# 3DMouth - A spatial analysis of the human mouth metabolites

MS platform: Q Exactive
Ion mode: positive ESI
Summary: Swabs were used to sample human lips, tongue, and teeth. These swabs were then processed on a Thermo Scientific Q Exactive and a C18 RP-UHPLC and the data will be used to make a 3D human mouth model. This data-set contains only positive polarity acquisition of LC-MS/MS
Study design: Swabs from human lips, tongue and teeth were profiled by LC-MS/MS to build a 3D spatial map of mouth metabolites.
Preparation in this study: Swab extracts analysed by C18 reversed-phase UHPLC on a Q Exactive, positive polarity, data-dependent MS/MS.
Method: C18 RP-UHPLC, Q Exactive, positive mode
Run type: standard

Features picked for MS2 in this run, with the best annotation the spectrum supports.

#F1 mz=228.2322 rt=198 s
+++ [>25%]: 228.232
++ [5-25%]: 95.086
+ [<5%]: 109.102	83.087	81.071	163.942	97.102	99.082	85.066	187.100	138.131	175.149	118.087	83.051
Ion formula C14H30NO+; adduct and structure open.
Assigned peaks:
  228.232 C14H30NO+ (precursor)
  109.102 C8H13+ (C6H17NO lost)
  97.102 C7H13+ (C7H17NO lost)
  95.086 C7H11+ (C7H19NO lost)
  85.066 C5H9O+ (C9H21N lost)
  83.087 C6H11+ (C8H19NO lost)
  81.071 C6H9+ (C8H21NO lost)

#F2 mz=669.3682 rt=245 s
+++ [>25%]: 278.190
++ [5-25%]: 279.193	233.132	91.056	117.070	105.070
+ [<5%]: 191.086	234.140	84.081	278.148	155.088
Ion formula C42H50N2NaO4+; adduct and structure open.
Candidates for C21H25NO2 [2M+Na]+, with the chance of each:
  15% CN(C)CCCC1(OC=O)c2ccccc2CCc2ccccc21 (in silico)
  85% not listed
Assigned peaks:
  278.190 C18H25NNa+
  191.086 C15H11+
  117.070 C9H9+
  105.070 C8H9+

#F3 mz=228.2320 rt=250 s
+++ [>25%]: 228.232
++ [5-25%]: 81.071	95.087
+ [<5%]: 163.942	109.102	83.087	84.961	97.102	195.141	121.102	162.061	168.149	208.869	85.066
Ion formula C14H30NO+; adduct and structure open.
Assigned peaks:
  228.232 C14H30NO+ (precursor)
  121.102 C9H13+ (C5H17NO lost)
  109.102 C8H13+ (C6H17NO lost)
  97.102 C7H13+ (C7H17NO lost)
  95.087 C7H11+ (C7H19NO lost)
  85.066 C5H9O+ (C9H21N lost)
  83.087 C6H11+ (C8H19NO lost)
  81.071 C6H9+ (C8H21NO lost)

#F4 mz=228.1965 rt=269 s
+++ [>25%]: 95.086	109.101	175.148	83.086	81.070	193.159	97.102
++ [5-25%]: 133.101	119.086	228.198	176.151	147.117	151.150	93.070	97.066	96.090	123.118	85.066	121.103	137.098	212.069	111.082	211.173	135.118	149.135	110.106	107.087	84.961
Ion formula C13H26NO2+; adduct and structure open. Class: Fatty Acyls.
Assigned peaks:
  228.198 C13H26NO2+ (precursor)
  193.159 C13H21O+ (H2O + NH3 lost)
  175.148 C13H19+ (2 H2O + NH3 lost)
  147.117 C11H15+ (C2H11NO2 lost)
  133.101 C10H13+ (C3H13NO2 lost)
  119.086 C9H11+ (C4H15NO2 lost)
  109.101 C8H13+ (C5H13NO2 lost)
  107.087 C8H11+ (C5H15NO2 lost)
  97.102 C7H13+ (C6H13NO2 lost)
  97.066 C6H9O+ (C7H17NO lost)
  95.086 C7H11+ (C6H15NO2 lost)
  93.070 C7H9+ (C6H17NO2 lost)
  83.086 C6H11+ (C7H15NO2 lost)
  81.070 C6H9+ (C7H17NO2 lost)

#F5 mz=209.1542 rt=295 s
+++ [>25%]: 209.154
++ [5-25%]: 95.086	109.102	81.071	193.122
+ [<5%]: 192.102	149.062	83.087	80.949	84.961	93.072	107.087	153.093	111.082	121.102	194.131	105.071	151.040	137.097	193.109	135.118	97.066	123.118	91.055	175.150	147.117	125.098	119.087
Ion formula C13H21O2+; adduct and structure open.
Assigned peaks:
  209.154 C13H21O2+ (precursor)
  194.131 C12H18O2+•
  193.122 C12H17O2+ (CH4 lost)
  147.117 C11H15+ (C2H6O2 lost)
  137.097 C9H13O+ (C4H8O lost)
  135.118 C10H15+ (C3H6O2 lost)
  123.118 C9H15+ (C4H6O2 lost)
  121.102 C9H13+ (C4H8O2 lost)
  119.087 C9H11+ (C4H10O2 lost)
  111.082 C7H11O+ (C6H10O lost)
  109.102 C8H13+ (C5H8O2 lost)
  107.087 C8H11+ (C5H10O2 lost)
  105.071 C8H9+ (C5H12O2 lost)
  97.066 C6H9O+ (C7H12O lost)
  95.086 C7H11+ (C6H10O2 lost)
  91.055 C7H7+ (C6H14O2 lost)

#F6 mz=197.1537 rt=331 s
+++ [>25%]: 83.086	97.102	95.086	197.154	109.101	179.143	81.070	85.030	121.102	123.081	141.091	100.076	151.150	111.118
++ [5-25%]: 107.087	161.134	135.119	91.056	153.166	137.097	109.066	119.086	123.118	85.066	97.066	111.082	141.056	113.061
Ion formula C12H21O2+; adduct and structure open.
Assigned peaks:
  197.154 C12H21O2+ (precursor)
  179.143 C12H19O+ (H2O lost)
  141.091 C8H13O2+ (C4H8 lost)
  137.097 C9H13O+ (C3H8O lost)
  123.118 C9H15+ (C3H6O2 lost)
  123.081 C8H11O+ (C4H10O lost)
  121.102 C9H13+ (C3H8O2 lost)
  119.086 C9H11+ (C3H10O2 lost)
  113.061 C6H9O2+ (C6H12 lost)
  111.082 C7H11O+ (C5H10O lost)
  109.101 C8H13+ (C4H8O2 lost)
  109.066 C7H9O+ (C5H12O lost)
  97.102 C7H13+ (C5H8O2 lost)
  97.066 C6H9O+ (C6H12O lost)
  95.086 C7H11+ (C5H10O2 lost)
  85.066 C5H9O+ (C7H12O lost)
  83.086 C6H11+ (C6H10O2 lost)
  81.070 C6H9+ (C6H12O2 lost)

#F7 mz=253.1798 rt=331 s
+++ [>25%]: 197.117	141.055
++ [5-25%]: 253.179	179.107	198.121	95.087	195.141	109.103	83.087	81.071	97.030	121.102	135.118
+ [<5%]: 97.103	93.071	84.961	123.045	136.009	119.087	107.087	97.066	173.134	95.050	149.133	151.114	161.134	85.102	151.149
C15H25O3+; most likely C15H24O3 as [M+H]+. No structure assigned.
Assigned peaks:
  253.179 C15H25O3+ (precursor)
  197.117 C11H17O3+ (C4H8 lost)
  179.107 C11H15O2+ (C4H10O lost)
  141.055 C7H9O3+ (C8H16 lost)
  135.118 C10H15+ (C5H10O3 lost)
  121.102 C9H13+ (C6H12O3 lost)
  97.103 C7H13+ (C8H12O3 lost)
  97.030 C5H5O2+ (C10H20O lost)
  81.071 C6H9+ (C9H16O3 lost)

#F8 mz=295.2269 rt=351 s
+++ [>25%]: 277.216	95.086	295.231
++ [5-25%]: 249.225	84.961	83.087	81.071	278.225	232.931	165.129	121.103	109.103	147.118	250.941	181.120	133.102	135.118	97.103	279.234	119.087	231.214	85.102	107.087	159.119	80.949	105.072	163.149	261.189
Ion formula C18H31O3+; adduct and structure open.
Assigned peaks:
  295.231 C18H31O3+ (precursor)
  278.225 C18H30O2+•
  277.216 C18H29O2+ (H2O lost)
  163.149 C12H19+ (C6H12O3 lost)
  147.118 C11H15+ (C7H16O3 lost)
  135.118 C10H15+ (C8H16O3 lost)
  133.102 C10H13+ (C8H18O3 lost)
  119.087 C9H11+ (C9H20O3 lost)
  107.087 C8H11+ (C10H20O3 lost)
  95.086 C7H11+
  85.102 C6H13+
  83.087 C6H11+

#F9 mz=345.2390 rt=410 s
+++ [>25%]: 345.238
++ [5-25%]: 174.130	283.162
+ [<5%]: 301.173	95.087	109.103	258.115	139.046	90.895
Unknown.

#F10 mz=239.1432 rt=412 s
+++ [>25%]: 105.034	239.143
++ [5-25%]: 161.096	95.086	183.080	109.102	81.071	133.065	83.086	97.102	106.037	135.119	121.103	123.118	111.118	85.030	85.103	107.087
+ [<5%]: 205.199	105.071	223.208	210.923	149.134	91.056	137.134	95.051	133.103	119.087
C17H19O+; most likely C17H18O as [M+H]+. No structure assigned. Class: Benzene and substituted derivatives.
Assigned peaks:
  239.143 C17H19O+ (precursor)
  183.080 C13H11O+ (C4H8 lost)
  161.096 C11H13O+ (C6H6 lost)
  133.065 C9H9O+ (C8H10 lost)
  121.103 C9H13+ (C8H6O lost)
  109.102 C8H13+ (C9H6O lost)
  105.071 C8H9+ (C9H10O lost)
  105.034 C7H5O+ (C10H14 lost)
  97.102 C7H13+ (C10H6O lost)
  95.086 C7H11+ (C10H8O lost)
  83.086 C6H11+ (C11H8O lost)
  81.071 C6H9+ (C11H10O lost)

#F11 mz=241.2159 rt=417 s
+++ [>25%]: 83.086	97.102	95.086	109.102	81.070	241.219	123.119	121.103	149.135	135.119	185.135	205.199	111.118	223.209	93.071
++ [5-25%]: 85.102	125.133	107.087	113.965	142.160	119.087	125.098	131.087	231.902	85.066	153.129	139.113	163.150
C15H29O2+; most likely C15H28O2 as [M+H]+. No structure assigned.
Assigned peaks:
  241.219 C15H29O2+ (precursor)
  153.129 C10H17O+ (C5H12O lost)
  139.113 C9H15O+ (C6H14O lost)
  125.133 C9H17+ (C6H12O2 lost)
  119.087 C9H11+ (C6H18O2 lost)
  109.102 C8H13+ (C7H16O2 lost)
  107.087 C8H11+ (C7H18O2 lost)
  97.102 C7H13+ (C8H16O2 lost)
  95.086 C7H11+ (C8H18O2 lost)
  93.071 C7H9+ (C8H20O2 lost)
  85.102 C6H13+ (C9H16O2 lost)
  85.066 C5H9O+ (C10H20O lost)
  83.086 C6H11+ (C9H18O2 lost)
  81.070 C6H9+ (C9H20O2 lost)

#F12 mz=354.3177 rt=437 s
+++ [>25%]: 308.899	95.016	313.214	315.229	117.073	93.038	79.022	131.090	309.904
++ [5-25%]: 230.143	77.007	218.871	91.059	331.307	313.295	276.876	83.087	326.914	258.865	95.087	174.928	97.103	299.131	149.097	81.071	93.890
No annotation.

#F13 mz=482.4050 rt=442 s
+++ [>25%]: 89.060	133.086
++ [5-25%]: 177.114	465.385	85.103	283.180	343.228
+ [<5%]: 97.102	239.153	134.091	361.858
C25H56NO7+; most likely C25H52O7 as [M+NH4]+. No structure assigned. Class: Organooxygen compounds.
Candidates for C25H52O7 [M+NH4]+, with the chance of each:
  30% CCCCCCCCCCCCCOCCOCCOCCOCCOCCOCCO
  9% CC(C)CCCCCCCCCCOCCOCCOCCOCCOCCOCCO
  61% not listed
Assigned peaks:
  97.102 C7H13+

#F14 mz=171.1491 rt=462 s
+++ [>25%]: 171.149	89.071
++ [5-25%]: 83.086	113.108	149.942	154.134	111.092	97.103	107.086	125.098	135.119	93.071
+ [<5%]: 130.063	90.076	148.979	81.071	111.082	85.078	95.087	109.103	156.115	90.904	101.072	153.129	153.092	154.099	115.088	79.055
C9H19N2O+; most likely C9H18N2O as [M+H]+. No structure assigned.
Assigned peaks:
  171.149 C9H19N2O+ (precursor)
  113.108 C6H13N2+ (C3H6O lost)
  111.092 C6H11N2+ (C3H8O lost)
  111.082 C7H11O+ (C2H8N2 lost)
  107.086 C8H11+ (CH8N2O lost)
  89.071 C3H9N2O+ (C6H10 lost)
  83.086 C6H11+ (C3H8N2O lost)

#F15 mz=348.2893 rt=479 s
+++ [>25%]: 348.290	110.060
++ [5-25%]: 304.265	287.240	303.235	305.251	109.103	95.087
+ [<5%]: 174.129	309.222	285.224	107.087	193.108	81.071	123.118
Ion formula C22H38NO2+; adduct and structure open.
Assigned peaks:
  348.290 C22H38NO2+ (precursor)
  304.265 C20H34NO+ (C2H4O lost)
  285.224 C20H29O+ (C2H9NO lost)
  174.129 C12H16N+ (C10H22O2 lost)
  123.118 C9H15+
  110.060 C6H8NO+
  109.103 C8H13+
  107.087 C8H11+
  95.087 C7H11+
  81.071 C6H9+

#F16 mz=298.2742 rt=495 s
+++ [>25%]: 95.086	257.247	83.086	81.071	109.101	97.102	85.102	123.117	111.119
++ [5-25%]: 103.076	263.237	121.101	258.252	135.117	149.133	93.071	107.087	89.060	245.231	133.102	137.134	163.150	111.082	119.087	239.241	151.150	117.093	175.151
Ion formula C18H36NO2+; adduct and structure open.
Assigned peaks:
  263.237 C18H31O+ (H2O + NH3 lost)
  149.133 C11H17+ (C7H19NO2 lost)
  135.117 C10H15+ (C8H21NO2 lost)
  133.102 C10H13+ (C8H23NO2 lost)
  123.117 C9H15+ (C9H21NO2 lost)
  121.101 C9H13+ (C9H23NO2 lost)
  109.101 C8H13+ (C10H23NO2 lost)
  103.076 C5H11O2+ (C13H25N lost)
  97.102 C7H13+
  95.086 C7H11+
  85.102 C6H13+
  83.086 C6H11+
  81.071 C6H9+

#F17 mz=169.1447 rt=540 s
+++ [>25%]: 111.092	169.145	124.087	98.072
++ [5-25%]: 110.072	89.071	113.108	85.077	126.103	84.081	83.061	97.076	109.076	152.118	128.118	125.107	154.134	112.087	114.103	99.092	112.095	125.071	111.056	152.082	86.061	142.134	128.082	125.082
Ion formula C8H17N4+; adduct and structure open.
Assigned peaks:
  169.145 C8H17N4+ (precursor)
  152.118 C8H14N3+ (NH3 lost)
  142.134 C7H16N3+ (HCN lost)
  128.118 C6H14N3+ (C2H3N lost)
  126.103 C6H12N3+ (C2H5N lost)
  125.107 C7H13N2+ (CH4N2 lost)
  125.082 C5H9N4+ (C3H8 lost)
  124.087 C6H10N3+ (C2H7N lost)
  114.103 C5H12N3+ (C3H5N lost)
  113.108 C6H13N2+ (C2H4N2 lost)
  112.087 C5H10N3+ (C3H7N lost)
  111.092 C6H11N2+ (C2H6N2 lost)
  110.072 C5H8N3+ (C3H9N lost)
  109.076 C6H9N2+ (C2H8N2 lost)
  99.092 C5H11N2+ (C3H6N2 lost)
  98.072 C4H8N3+ (C4H9N lost)
  97.076 C5H9N2+ (C3H8N2 lost)
  85.077 C4H9N2+ (C4H8N2 lost)
  84.081 C5H10N+ (C3H7N3 lost)
  83.061 C4H7N2+ (C4H10N2 lost)

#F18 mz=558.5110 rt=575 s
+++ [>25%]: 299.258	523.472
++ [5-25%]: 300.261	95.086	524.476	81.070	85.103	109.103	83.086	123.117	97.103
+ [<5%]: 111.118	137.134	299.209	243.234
Level 3: DG 15:0_15:0 | C33H64O5 | [M+NH4]+.
Assigned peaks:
  523.472 C33H63O4+ (H2O + NH3 lost)
  123.117 C9H15+
  95.086 C7H11+
  83.086 C6H11+
  81.070 C6H9+

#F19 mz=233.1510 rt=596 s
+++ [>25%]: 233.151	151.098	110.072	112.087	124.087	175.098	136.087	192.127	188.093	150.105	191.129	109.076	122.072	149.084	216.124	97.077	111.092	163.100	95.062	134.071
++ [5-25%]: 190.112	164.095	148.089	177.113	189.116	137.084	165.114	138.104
Ion formula C11H17N6+; adduct and structure open. Another ion of the same compound would help confirm this.
Assigned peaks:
  233.151 C11H17N6+ (precursor)
  216.124 C11H14N5+ (NH3 lost)
  191.129 C10H15N4+ (CH2N2 lost)
  188.093 C9H10N5+ (C2H7N lost)
  175.098 C9H11N4+ (C2H6N2 lost)
  165.114 C8H13N4+ (C3H4N2 lost)
  151.098 C7H11N4+ (C4H6N2 lost)
  136.087 C7H10N3+ (C4H7N3 lost)
  134.071 C7H8N3+ (C4H9N3 lost)
  124.087 C6H10N3+ (C5H7N3 lost)
  122.072 C6H8N3+ (C5H9N3 lost)
  112.087 C5H10N3+ (C6H7N3 lost)
  111.092 C6H11N2+ (C5H6N4 lost)
  110.072 C5H8N3+ (C6H9N3 lost)
  109.076 C6H9N2+ (C5H8N4 lost)
  97.077 C5H9N2+ (C6H8N4 lost)

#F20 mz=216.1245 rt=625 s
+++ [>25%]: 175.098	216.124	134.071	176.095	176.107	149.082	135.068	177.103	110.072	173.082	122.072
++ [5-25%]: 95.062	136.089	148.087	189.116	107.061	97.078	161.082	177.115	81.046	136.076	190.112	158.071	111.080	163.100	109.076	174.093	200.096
Ion formula C11H14N5+; adduct and structure open. Another ion of the same compound would help confirm this.
Assigned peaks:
  216.124 C11H14N5+ (precursor)
  175.098 C9H11N4+ (C2H3N lost)
  173.082 C9H9N4+ (C2H5N lost)
  161.082 C8H9N4+ (C3H5N lost)
  158.071 C9H8N3+ (C2H6N2 lost)
  149.082 C7H9N4+ (C4H5N lost)
  148.087 C8H10N3+ (C3H4N2 lost)
  134.071 C7H8N3+ (C4H6N2 lost)
  122.072 C6H8N3+ (C5H6N2 lost)
  110.072 C5H8N3+ (C6H6N2 lost)
  109.076 C6H9N2+ (C5H5N3 lost)
  107.061 C6H7N2+ (C5H7N3 lost)
